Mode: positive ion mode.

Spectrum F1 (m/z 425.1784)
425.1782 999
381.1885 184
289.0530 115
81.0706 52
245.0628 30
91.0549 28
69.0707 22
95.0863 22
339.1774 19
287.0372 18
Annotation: Ion C19H30NaO9+, likely [M+Na]+ of C19H30O9; structure open. Energy setting: 27.5.
Annotated peaks: m/z 425.1782 C19H30NaO9+ precursor; m/z 381.1885 C18H30NaO7+; m/z 339.1774 C16H28NaO6+; m/z 289.0530 C9H14NaO9+; m/z 287.0372 C9H12NaO9+; m/z 245.0628 C8H14NaO7+; m/z 95.0863 C7H11+; m/z 91.0549 C7H7+; m/z 81.0706 C6H9+; m/z 69.0707 C5H9+
Chance of each structure for C19H30O9 [M+Na]+: C=CC(C)(CCC=C(C)C)OC1OC(COC(=O)CC(=O)O)C(O)C(O)C1O 0.25; CC(C)=CCCC(C)=CCOC1OC(COC(=O)CC(=O)O)C(O)C(O)C1O 0.10; not listed 0.65

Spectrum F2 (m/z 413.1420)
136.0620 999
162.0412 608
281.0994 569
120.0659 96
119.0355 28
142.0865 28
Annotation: [M+H]+, C15H20N6O8, CC(O)C(NC(=O)Nc1ncnc2c1ncn2C1OC(CO)C(O)C1O)C(=O)O, N6-Threonylcarbamoyladenosine [level 2]. Energy setting: 27.5.
Annotated peaks: m/z 281.0994 C10H13N6O4+ (*n1cnc2c(NC(=O)NC(C(=O)O)C(C)O)ncnc21); m/z 162.0412 C6H4N5O+; m/z 136.0620 C5H6N5+ protonated adenine; m/z 120.0659 C4H10NO3+ (*NC(C(=O)O)C(C)O); m/z 119.0355 C5H3N4+

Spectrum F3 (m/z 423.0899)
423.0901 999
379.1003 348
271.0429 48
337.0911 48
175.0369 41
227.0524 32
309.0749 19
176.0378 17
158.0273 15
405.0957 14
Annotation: Ion C17H20NaO11+, likely [M+Na]+ of C17H20O11; structure open. Likely class: Organooxygen compounds. Energy setting: 27.5.
Annotated peaks: m/z 423.0901 C17H20NaO11+ precursor; m/z 379.1003 C16H20NaO9+; m/z 271.0429 C9H12NaO8+; m/z 227.0524 C8H12NaO6+; m/z 175.0369 C8H8NaO3+
Chance of each structure for C17H20O11 [M+Na]+: COC(=O)c1ccccc1OC1OC(COC(=O)CC(=O)O)C(O)C(O)C1O (in silico) 0.21; not listed 0.79

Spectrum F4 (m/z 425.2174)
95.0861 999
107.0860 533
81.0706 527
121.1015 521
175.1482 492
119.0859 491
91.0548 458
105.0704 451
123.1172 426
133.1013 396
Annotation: The ion is C22H33O8+. Energy setting: 27.5.
Annotated peaks: m/z 175.1482 C13H19+; m/z 133.1013 C10H13+; m/z 123.1172 C9H15+; m/z 121.1015 C9H13+; m/z 119.0859 C9H11+; m/z 107.0860 C8H11+; m/z 105.0704 C8H9+; m/z 95.0861 C7H11+; m/z 91.0548 C7H7+; m/z 81.0706 C6H9+

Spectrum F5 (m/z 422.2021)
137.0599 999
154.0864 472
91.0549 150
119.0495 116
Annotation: Best ion formula, uncertain: C18H32NO10+. Energy setting: 27.5.
Annotated peaks: m/z 154.0864 C8H12NO2+; m/z 137.0599 C8H9O2+; m/z 119.0495 C8H7O+; m/z 91.0549 C7H7+

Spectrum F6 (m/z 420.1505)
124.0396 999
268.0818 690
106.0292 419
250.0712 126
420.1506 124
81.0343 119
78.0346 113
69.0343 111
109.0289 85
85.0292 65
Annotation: Ion C17H26NO11+, likely [M+H]+ of C17H25NO11; structure open. Likely class: Fatty Acyls. Energy setting: 27.5.
Annotated peaks: m/z 420.1506 C17H26NO11+ precursor; m/z 268.0818 C12H14NO6+; m/z 124.0396 C6H6NO2+; m/z 109.0289 C6H5O2+; m/z 106.0292 C6H4NO+; m/z 85.0292 C4H5O2+; m/z 81.0343 C5H5O+; m/z 78.0346 C5H4N+; m/z 69.0343 C4H5O+
Chance of each structure for C17H25NO11 [M+H]+: O=C(OCC1OC(OCC(O)C(O)C(O)CO)C(O)C(O)C1O)c1cccnc1 (in silico) 0.16; O=C(OCC1OC(OC(C(O)CO)C(O)CO)C(O)C(O)C1O)c1cccnc1 (in silico) 0.03; O=C(OCC1OC(OC(CO)C(O)C(O)CO)C(O)C(O)C1O)c1cccnc1 (in silico) 0.03; not listed 0.78

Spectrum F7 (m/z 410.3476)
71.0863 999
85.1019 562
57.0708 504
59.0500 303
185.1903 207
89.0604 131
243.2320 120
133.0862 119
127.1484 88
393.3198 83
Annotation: Ion C21H48NO6+, likely [M+NH4]+ of C21H44O6; structure open. Energy setting: 27.5.
Annotated peaks: m/z 185.1903 C12H25O+; m/z 127.1484 C9H19+; m/z 85.1019 C6H13+; m/z 71.0863 C5H11+; m/z 59.0500 C3H7O+; m/z 57.0708 C4H9+
Chance of each structure for C21H44O6 [M+NH4]+: CCCCCCCCOCC(C)OCC(C)OCC(C)OCCOCCO (in silico) 0.11; not listed 0.89

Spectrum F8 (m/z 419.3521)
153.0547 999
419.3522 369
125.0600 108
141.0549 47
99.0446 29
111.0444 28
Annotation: Ion C27H47O3+, likely [M+H]+ of C27H46O3; structure open. Energy setting: 27.5.
Annotated peaks: m/z 419.3522 C27H47O3+ precursor; m/z 153.0547 C8H9O3+; m/z 141.0549 C7H9O3+; m/z 125.0600 C7H9O2+
Chance of each structure for C27H46O3 [M+H]+: CCCCCCCCCCCCCCCCCCCCC1=CC(=O)C=C(OC)C1=O (in silico) 0.08; COc1c(O)cc(O)cc1CCC(C)CCCC(C)CCCC(C)CCC=C(C)C 0.04; not listed 0.88

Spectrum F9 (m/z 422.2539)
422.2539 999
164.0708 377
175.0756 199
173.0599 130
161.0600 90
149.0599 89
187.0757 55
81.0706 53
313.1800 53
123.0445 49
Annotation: C23H36NO6+ fits the precursor and fragments; [M+H]+ of C23H35NO6. Structure not assigned. Energy setting: 27.5.
Annotated peaks: m/z 422.2539 C23H36NO6+ precursor; m/z 313.1800 C20H25O3+; m/z 187.0757 C12H11O2+; m/z 175.0756 C11H11O2+; m/z 173.0599 C11H9O2+; m/z 164.0708 C9H10NO2+; m/z 161.0600 C10H9O2+; m/z 149.0599 C9H9O2+; m/z 123.0445 C7H7O2+; m/z 81.0706 C6H9+

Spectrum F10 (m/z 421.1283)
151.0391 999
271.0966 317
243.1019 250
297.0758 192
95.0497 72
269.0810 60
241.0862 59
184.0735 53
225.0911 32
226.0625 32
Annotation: Best ion formula, uncertain: C24H21O7+. Energy setting: 27.5.
Annotated peaks: m/z 297.0758 C17H13O5+; m/z 271.0966 C16H15O4+; m/z 269.0810 C16H13O4+; m/z 243.1019 C15H15O3+; m/z 241.0862 C15H13O3+; m/z 151.0391 C8H7O3+; m/z 95.0497 C6H7O+

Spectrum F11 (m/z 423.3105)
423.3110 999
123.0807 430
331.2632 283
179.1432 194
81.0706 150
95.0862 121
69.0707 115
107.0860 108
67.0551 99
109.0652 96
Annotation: Ion C25H43O5+, likely [M+H]+ of C25H42O5; structure open. Energy setting: 27.5.
Annotated peaks: m/z 423.3110 C25H43O5+ precursor; m/z 331.2632 C22H35O2+; m/z 179.1432 C12H19O+; m/z 123.0807 C8H11O+; m/z 109.0652 C7H9O+; m/z 107.0860 C8H11+; m/z 95.0862 C7H11+; m/z 81.0706 C6H9+; m/z 69.0707 C5H9+; m/z 67.0551 C5H7+
Chance of each structure for C25H42O5 [M+H]+: CCCCCc1oc(C=CCCCCCCCCC(=O)OCC(O)CO)c(C)c1C (in silico) 0.16; not listed 0.84

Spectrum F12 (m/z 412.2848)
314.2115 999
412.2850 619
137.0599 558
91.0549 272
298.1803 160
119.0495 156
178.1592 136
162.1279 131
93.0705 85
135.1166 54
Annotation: The ion is C26H38NO3+. Energy setting: 27.5.
Annotated peaks: m/z 412.2850 C26H38NO3+ precursor; m/z 314.2115 C20H28NO2+; m/z 298.1803 C19H24NO2+; m/z 178.1592 C12H20N+; m/z 162.1279 C11H16N+; m/z 137.0599 C8H9O2+; m/z 135.1166 C10H15+; m/z 119.0495 C8H7O+; m/z 93.0705 C7H9+; m/z 91.0549 C7H7+

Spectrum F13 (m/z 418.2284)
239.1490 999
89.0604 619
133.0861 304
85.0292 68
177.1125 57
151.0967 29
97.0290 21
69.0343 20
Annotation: Ion C16H36NO11+, likely [M+NH4]+ of C16H32O11; structure open. Likely class: Organooxygen compounds. Energy setting: 27.5.
Annotated peaks: m/z 239.1490 C10H23O6+; m/z 177.1125 C8H17O4+; m/z 133.0861 C6H13O3+; m/z 89.0604 C4H9O2+; m/z 85.0292 C4H5O2+
Chance of each structure for C16H32O11 [M+NH4]+: OCCOCCOCCOCCOCCOC1OC(CO)C(O)C(O)C1O (in silico) 0.20; not listed 0.80

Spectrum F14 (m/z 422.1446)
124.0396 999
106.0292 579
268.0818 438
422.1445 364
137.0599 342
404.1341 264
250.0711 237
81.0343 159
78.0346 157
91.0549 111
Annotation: The ion is C20H24NO9+. Likely class: Organooxygen compounds. Energy setting: 27.5.
Annotated peaks: m/z 422.1445 C20H24NO9+ precursor; m/z 404.1341 C20H22NO8+; m/z 268.0818 C12H14NO6+; m/z 250.0711 C12H12NO5+; m/z 137.0599 C8H9O2+; m/z 124.0396 C6H6NO2+; m/z 106.0292 C6H4NO+; m/z 91.0549 C7H7+; m/z 81.0343 C5H5O+; m/z 78.0346 C5H4N+

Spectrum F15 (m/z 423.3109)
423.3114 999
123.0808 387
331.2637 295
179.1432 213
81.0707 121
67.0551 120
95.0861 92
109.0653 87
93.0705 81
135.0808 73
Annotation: Ion C25H43O5+, likely [M+H]+ of C25H42O5; structure open. Energy setting: 27.5.
Annotated peaks: m/z 423.3114 C25H43O5+ precursor; m/z 331.2637 C22H35O2+; m/z 179.1432 C12H19O+; m/z 135.0808 C9H11O+; m/z 123.0808 C8H11O+; m/z 109.0653 C7H9O+; m/z 95.0861 C7H11+; m/z 93.0705 C7H9+; m/z 81.0707 C6H9+; m/z 67.0551 C5H7+
Chance of each structure for C25H42O5 [M+H]+: CCCCCc1oc(C=CCCCCCCCCC(=O)OCC(O)CO)c(C)c1C (in silico) 0.16; not listed 0.84

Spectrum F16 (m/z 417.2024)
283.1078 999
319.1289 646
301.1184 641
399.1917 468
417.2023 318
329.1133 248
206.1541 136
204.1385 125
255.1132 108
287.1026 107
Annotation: Ion C22H29N2O6+, likely [M+H]+ of C22H28N2O6; structure open. Energy setting: 27.5.
Annotated peaks: m/z 417.2023 C22H29N2O6+ precursor; m/z 399.1917 C22H27N2O5+; m/z 329.1133 C17H17N2O5+; m/z 319.1289 C16H19N2O5+; m/z 301.1184 C16H17N2O4+; m/z 287.1026 C15H15N2O4+; m/z 283.1078 C16H15N2O3+; m/z 255.1132 C15H15N2O2+; m/z 206.1541 C13H20NO+; m/z 204.1385 C13H18NO+

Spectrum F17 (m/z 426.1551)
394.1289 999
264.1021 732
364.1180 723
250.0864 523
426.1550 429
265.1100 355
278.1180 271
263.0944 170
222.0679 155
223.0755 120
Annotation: Best ion formula, uncertain: C23H24NO7+. Energy setting: 27.5.
Annotated peaks: m/z 426.1550 C23H24NO7+ precursor; m/z 394.1289 C22H20NO6+; m/z 364.1180 C21H18NO5+; m/z 278.1180 C18H16NO2+; m/z 265.1100 C17H15NO2+•; m/z 264.1021 C17H14NO2+; m/z 263.0944 C17H13NO2+•; m/z 250.0864 C16H12NO2+; m/z 223.0755 C15H11O2+; m/z 222.0679 C15H10O2+•

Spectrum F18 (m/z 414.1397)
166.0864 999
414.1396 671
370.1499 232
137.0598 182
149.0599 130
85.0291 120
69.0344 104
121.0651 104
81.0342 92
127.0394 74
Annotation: The ion is C18H24NO10+. Energy setting: 27.5.
Annotated peaks: m/z 414.1396 C18H24NO10+ precursor; m/z 370.1499 C17H24NO8+; m/z 166.0864 C9H12NO2+; m/z 149.0599 C9H9O2+; m/z 137.0598 C8H9O2+; m/z 127.0394 C6H7O3+; m/z 121.0651 C8H9O+; m/z 85.0291 C4H5O2+; m/z 81.0342 C5H5O+; m/z 69.0344 C4H5O+

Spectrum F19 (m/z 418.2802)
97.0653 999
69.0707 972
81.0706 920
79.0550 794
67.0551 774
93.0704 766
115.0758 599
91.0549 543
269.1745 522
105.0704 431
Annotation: Ion C21H40NO7+, likely [M+NH4]+ of C21H36O7; structure open. Energy setting: 27.5.
Annotated peaks: m/z 269.1745 C15H25O4+; m/z 115.0758 C6H11O2+; m/z 105.0704 C8H9+; m/z 97.0653 C6H9O+; m/z 93.0704 C7H9+; m/z 91.0549 C7H7+; m/z 81.0706 C6H9+; m/z 79.0550 C6H7+; m/z 69.0707 C5H9+; m/z 67.0551 C5H7+

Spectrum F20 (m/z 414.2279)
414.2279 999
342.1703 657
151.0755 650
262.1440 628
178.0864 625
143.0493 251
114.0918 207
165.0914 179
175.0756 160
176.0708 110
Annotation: The ion is C24H32NO5+. Likely class: Isoquinolines and derivatives. Energy setting: 27.5.
Annotated peaks: m/z 414.2279 C24H32NO5+ precursor; m/z 342.1703 C20H24NO4+; m/z 262.1440 C15H20NO3+; m/z 178.0864 C10H12NO2+; m/z 176.0708 C10H10NO2+; m/z 175.0756 C11H11O2+; m/z 165.0914 C10H13O2+; m/z 151.0755 C9H11O2+; m/z 143.0493 C10H7O+; m/z 114.0918 C6H12NO+

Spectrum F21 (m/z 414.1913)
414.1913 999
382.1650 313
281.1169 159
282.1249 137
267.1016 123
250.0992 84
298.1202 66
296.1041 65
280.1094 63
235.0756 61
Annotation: Best ion formula, uncertain: C23H28NO6+. Energy setting: 27.5.
Annotated peaks: m/z 414.1913 C23H28NO6+ precursor; m/z 382.1650 C22H24NO5+; m/z 298.1202 C18H18O4+•; m/z 296.1041 C18H16O4+•; m/z 282.1249 C18H18O3+•; m/z 281.1169 C18H17O3+; m/z 280.1094 C18H16O3+•; m/z 267.1016 C17H15O3+; m/z 250.0992 C17H14O2+•; m/z 235.0756 C16H11O2+

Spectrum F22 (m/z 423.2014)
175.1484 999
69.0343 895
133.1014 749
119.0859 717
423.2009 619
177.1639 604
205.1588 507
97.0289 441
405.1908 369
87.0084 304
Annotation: The ion is C22H31O8+. Energy setting: 27.5.
Annotated peaks: m/z 423.2009 C22H31O8+ precursor; m/z 405.1908 C22H29O7+; m/z 205.1588 C14H21O+; m/z 177.1639 C13H21+; m/z 175.1484 C13H19+; m/z 133.1014 C10H13+; m/z 119.0859 C9H11+; m/z 97.0289 C5H5O2+; m/z 87.0084 C3H3O3+; m/z 69.0343 C4H5O+

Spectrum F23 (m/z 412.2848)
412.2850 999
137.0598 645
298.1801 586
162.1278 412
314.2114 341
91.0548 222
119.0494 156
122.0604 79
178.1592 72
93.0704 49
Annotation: The ion is C26H38NO3+. Energy setting: 27.5.
Annotated peaks: m/z 412.2850 C26H38NO3+ precursor; m/z 314.2114 C20H28NO2+; m/z 298.1801 C19H24NO2+; m/z 178.1592 C12H20N+; m/z 162.1278 C11H16N+; m/z 137.0598 C8H9O2+; m/z 122.0604 C7H8NO+; m/z 119.0494 C8H7O+; m/z 93.0704 C7H9+; m/z 91.0548 C7H7+

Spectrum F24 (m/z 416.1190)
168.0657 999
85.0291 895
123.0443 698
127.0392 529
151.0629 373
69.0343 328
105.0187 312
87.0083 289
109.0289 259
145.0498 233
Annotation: Best ion formula, uncertain: C17H22NO11+. Energy setting: 27.5.
Annotated peaks: m/z 168.0657 C8H10NO3+; m/z 151.0629 C8H9NO2+•; m/z 145.0498 C6H9O4+; m/z 127.0392 C6H7O3+; m/z 123.0443 C7H7O2+; m/z 109.0289 C6H5O2+; m/z 105.0187 C3H5O4+; m/z 87.0083 C3H3O3+; m/z 85.0291 C4H5O2+; m/z 69.0343 C4H5O+

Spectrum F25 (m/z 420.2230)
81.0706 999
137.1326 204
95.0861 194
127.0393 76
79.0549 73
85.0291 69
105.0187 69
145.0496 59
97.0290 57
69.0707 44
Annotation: Ion C19H34NO9+, likely [M+NH4]+ of C19H30O9; structure open. Energy setting: 27.5.
Annotated peaks: m/z 145.0496 C6H9O4+; m/z 137.1326 C10H17+; m/z 127.0393 C6H7O3+; m/z 105.0187 C3H5O4+; m/z 97.0290 C5H5O2+; m/z 95.0861 C7H11+; m/z 85.0291 C4H5O2+; m/z 81.0706 C6H9+; m/z 79.0549 C6H7+; m/z 69.0707 C5H9+
Chance of each structure for C19H30O9 [M+NH4]+: C=CC(C)(CCC=C(C)C)OC1OC(COC(=O)CC(=O)O)C(O)C(O)C1O 0.44; CC(C)=CCCC(C)=CCOC1OC(COC(=O)CC(=O)O)C(O)C(O)C1O 0.33; not listed 0.23

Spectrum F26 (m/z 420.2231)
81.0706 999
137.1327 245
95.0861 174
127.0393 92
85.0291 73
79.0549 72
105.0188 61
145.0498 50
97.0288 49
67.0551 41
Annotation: Ion C19H34NO9+, likely [M+NH4]+ of C19H30O9; structure open. Energy setting: 27.5.
Annotated peaks: m/z 145.0498 C6H9O4+; m/z 137.1327 C10H17+; m/z 127.0393 C6H7O3+; m/z 105.0188 C3H5O4+; m/z 97.0288 C5H5O2+; m/z 95.0861 C7H11+; m/z 85.0291 C4H5O2+; m/z 81.0706 C6H9+; m/z 79.0549 C6H7+; m/z 67.0551 C5H7+
Chance of each structure for C19H30O9 [M+NH4]+: CC(C)=CCCC(C)=CCOC1OC(COC(=O)CC(=O)O)C(O)C(O)C1O 0.20; C=CC(C)(CCC=C(C)C)OC1OC(COC(=O)CC(=O)O)C(O)C(O)C1O 0.16; not listed 0.64

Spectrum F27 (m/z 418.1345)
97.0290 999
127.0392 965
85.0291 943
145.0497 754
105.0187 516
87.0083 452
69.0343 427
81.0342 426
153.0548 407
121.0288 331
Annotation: Ion C17H24NO11+, likely [M+NH4]+ of C17H20O11; structure open. Energy setting: 27.5.
Annotated peaks: m/z 153.0548 C8H9O3+; m/z 145.0497 C6H9O4+; m/z 127.0392 C6H7O3+; m/z 121.0288 C7H5O2+; m/z 105.0187 C3H5O4+; m/z 97.0290 C5H5O2+; m/z 87.0083 C3H3O3+; m/z 85.0291 C4H5O2+; m/z 81.0342 C5H5O+; m/z 69.0343 C4H5O+
Chance of each structure for C17H20O11 [M+NH4]+: COC(=O)c1ccccc1OC1OC(COC(=O)CC(=O)O)C(O)C(O)C1O (in silico) 0.11; not listed 0.89

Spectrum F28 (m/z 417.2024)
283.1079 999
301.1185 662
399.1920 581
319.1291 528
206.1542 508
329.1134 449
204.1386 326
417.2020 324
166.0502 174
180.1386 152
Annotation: Ion C22H29N2O6+, likely [M+H]+ of C22H28N2O6; structure open. Energy setting: 27.5.
Annotated peaks: m/z 417.2020 C22H29N2O6+ precursor; m/z 399.1920 C22H27N2O5+; m/z 329.1134 C17H17N2O5+; m/z 319.1291 C16H19N2O5+; m/z 301.1185 C16H17N2O4+; m/z 283.1079 C16H15N2O3+; m/z 206.1542 C13H20NO+; m/z 204.1386 C13H18NO+; m/z 180.1386 C11H18NO+; m/z 166.0502 C8H8NO3+

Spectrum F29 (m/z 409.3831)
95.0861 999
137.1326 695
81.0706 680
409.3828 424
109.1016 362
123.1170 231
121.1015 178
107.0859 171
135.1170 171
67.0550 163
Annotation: The ion is C30H49+. Energy setting: 27.5.
Annotated peaks: m/z 409.3828 C30H49+ precursor; m/z 137.1326 C10H17+; m/z 135.1170 C10H15+; m/z 123.1170 C9H15+; m/z 121.1015 C9H13+; m/z 109.1016 C8H13+; m/z 107.0859 C8H11+; m/z 95.0861 C7H11+; m/z 81.0706 C6H9+; m/z 67.0550 C5H7+

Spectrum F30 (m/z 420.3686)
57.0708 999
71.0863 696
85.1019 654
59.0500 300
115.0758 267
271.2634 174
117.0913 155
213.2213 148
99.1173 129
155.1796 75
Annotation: Ion C23H50NO5+, likely [M+NH4]+ of C23H46O5; structure open. Energy setting: 27.5.
Annotated peaks: m/z 271.2634 C17H35O2+; m/z 213.2213 C14H29O+; m/z 155.1796 C11H23+; m/z 117.0913 C6H13O2+; m/z 115.0758 C6H11O2+; m/z 99.1173 C7H15+; m/z 85.1019 C6H13+; m/z 71.0863 C5H11+; m/z 59.0500 C3H7O+; m/z 57.0708 C4H9+

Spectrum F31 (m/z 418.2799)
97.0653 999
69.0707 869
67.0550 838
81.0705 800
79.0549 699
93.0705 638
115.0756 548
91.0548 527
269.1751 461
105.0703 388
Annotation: Ion C21H40NO7+, likely [M+NH4]+ of C21H36O7; structure open. Energy setting: 27.5.
Annotated peaks: m/z 269.1751 C15H25O4+; m/z 115.0756 C6H11O2+; m/z 105.0703 C8H9+; m/z 97.0653 C6H9O+; m/z 93.0705 C7H9+; m/z 91.0548 C7H7+; m/z 81.0705 C6H9+; m/z 79.0549 C6H7+; m/z 69.0707 C5H9+; m/z 67.0550 C5H7+

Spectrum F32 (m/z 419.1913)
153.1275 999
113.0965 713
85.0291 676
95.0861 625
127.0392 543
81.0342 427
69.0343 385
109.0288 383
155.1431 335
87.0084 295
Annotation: The ion is C19H31O10+. Energy setting: 27.5.
Annotated peaks: m/z 155.1431 C10H19O+; m/z 153.1275 C10H17O+; m/z 127.0392 C6H7O3+; m/z 113.0965 C7H13O+; m/z 109.0288 C6H5O2+; m/z 95.0861 C7H11+; m/z 87.0084 C3H3O3+; m/z 85.0291 C4H5O2+; m/z 81.0342 C5H5O+; m/z 69.0343 C4H5O+

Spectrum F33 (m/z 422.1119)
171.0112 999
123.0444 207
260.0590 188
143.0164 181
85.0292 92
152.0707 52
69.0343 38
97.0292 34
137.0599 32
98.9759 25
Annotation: The ion is C16H24NO10S+. Energy setting: 27.5.
Annotated peaks: m/z 260.0590 C10H14NO5S+; m/z 171.0112 C7H7O3S+; m/z 152.0707 C8H10NO2+; m/z 143.0164 C6H7O2S+; m/z 123.0444 C7H7O2+; m/z 85.0292 C4H5O2+

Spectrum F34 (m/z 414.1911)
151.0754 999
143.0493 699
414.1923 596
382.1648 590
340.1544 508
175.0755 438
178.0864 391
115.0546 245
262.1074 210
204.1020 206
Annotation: Best ion formula, uncertain: C23H28NO6+. Energy setting: 27.5.
Annotated peaks: m/z 414.1923 C23H28NO6+ precursor; m/z 382.1648 C22H24NO5+; m/z 340.1544 C20H22NO4+; m/z 262.1074 C14H16NO4+; m/z 204.1020 C12H14NO2+; m/z 178.0864 C10H12NO2+; m/z 175.0755 C11H11O2+; m/z 151.0754 C9H11O2+; m/z 143.0493 C10H7O+; m/z 115.0546 C9H7+

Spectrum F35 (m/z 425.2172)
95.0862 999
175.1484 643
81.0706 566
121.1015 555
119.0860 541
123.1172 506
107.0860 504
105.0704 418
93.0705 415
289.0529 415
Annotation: Ion C22H33O8+, likely [M+H]+ of C22H32O8; structure open. Energy setting: 27.5.
Annotated peaks: m/z 175.1484 C13H19+; m/z 123.1172 C9H15+; m/z 121.1015 C9H13+; m/z 119.0860 C9H11+; m/z 107.0860 C8H11+; m/z 105.0704 C8H9+; m/z 95.0862 C7H11+; m/z 93.0705 C7H9+; m/z 81.0706 C6H9+

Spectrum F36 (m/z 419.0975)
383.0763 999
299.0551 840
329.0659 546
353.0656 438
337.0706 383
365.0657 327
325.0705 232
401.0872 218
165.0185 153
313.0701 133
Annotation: The ion is C20H19O10+. Likely class: Flavonoids. Energy setting: 27.5.
Annotated peaks: m/z 401.0872 C20H17O9+; m/z 383.0763 C20H15O8+; m/z 365.0657 C20H13O7+; m/z 353.0656 C19H13O7+; m/z 337.0706 C19H13O6+; m/z 329.0659 C17H13O7+; m/z 325.0705 C18H13O6+; m/z 313.0701 C17H13O6+; m/z 299.0551 C16H11O6+; m/z 165.0185 C8H5O4+

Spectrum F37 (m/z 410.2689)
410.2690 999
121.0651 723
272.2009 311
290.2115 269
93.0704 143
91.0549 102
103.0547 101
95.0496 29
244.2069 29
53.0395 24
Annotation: Best ion formula, uncertain: C26H36NO3+. Energy setting: 27.5.
Annotated peaks: m/z 410.2690 C26H36NO3+ precursor; m/z 290.2115 C18H28NO2+; m/z 272.2009 C18H26NO+; m/z 244.2069 C17H26N+; m/z 121.0651 C8H9O+; m/z 103.0547 C8H7+; m/z 95.0496 C6H7O+; m/z 93.0704 C7H9+; m/z 91.0549 C7H7+

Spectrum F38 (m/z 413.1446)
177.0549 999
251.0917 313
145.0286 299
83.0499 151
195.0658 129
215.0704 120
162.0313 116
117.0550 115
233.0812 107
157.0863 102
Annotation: Ion C19H25O10+, likely [M+H]+ of C19H24O10; structure open. Energy setting: 27.5.
Annotated peaks: m/z 251.0917 C13H15O5+; m/z 233.0812 C13H13O4+; m/z 215.0704 C13H11O3+; m/z 195.0658 C10H11O4+; m/z 177.0549 C10H9O3+; m/z 162.0313 C9H6O3+•; m/z 157.0863 C8H13O3+; m/z 145.0286 C9H5O2+; m/z 117.0550 C5H9O3+; m/z 83.0499 C5H7O+

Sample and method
Organism listed for the study: Erythrina variegata
Instrument: Q Exactive
Study: Reference metabolome of Erythrina variegata, several tissues, redundant spectra removed
